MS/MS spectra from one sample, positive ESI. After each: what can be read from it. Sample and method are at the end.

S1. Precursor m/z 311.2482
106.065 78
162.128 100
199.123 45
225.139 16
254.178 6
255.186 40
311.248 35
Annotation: The ion is C21H31N2+. Class: Benzene and substituted derivatives. tR 5.8 min.
Assigned peaks: 311.248 C21H31N2+ (precursor) | 255.186 C17H23N2+ (C4H8 lost) | 225.139 C15H17N2+ (C6H14 lost) | 199.123 C13H15N2+ | 162.128 C11H16N+ | 106.065 C7H8N+

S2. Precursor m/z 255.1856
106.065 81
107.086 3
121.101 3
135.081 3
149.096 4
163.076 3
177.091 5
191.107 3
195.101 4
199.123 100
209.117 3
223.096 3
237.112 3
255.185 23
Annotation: Ion C17H23N2+, likely [M+H]+ of C17H22N2; structure open. tR 5.8 min.
Assigned peaks: 255.185 C17H23N2+ (precursor) | 199.123 C13H15N2+ (C4H8 lost) | 106.065 C7H8N+

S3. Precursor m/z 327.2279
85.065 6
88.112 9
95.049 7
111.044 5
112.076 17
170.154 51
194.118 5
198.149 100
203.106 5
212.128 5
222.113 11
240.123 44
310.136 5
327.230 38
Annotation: The ion is C17H31N2O4+. tR 5.9 min.
Assigned peaks: 327.230 C17H31N2O4+ (precursor) | 240.123 C12H18NO4+ (C5H13N lost) | 212.128 C11H18NO3+ | 198.149 C11H20NO2+ | 194.118 C11H16NO2+ | 170.154 C10H20NO+ | 112.076 C6H10NO+ | 111.044 C6H7O2+ | 95.049 C6H7O+ | 88.112 C5H14N+ | 85.065 C5H9O+

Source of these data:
Source given for the study: environmental samples
Mass spectrometer: Q Exactive
Preparation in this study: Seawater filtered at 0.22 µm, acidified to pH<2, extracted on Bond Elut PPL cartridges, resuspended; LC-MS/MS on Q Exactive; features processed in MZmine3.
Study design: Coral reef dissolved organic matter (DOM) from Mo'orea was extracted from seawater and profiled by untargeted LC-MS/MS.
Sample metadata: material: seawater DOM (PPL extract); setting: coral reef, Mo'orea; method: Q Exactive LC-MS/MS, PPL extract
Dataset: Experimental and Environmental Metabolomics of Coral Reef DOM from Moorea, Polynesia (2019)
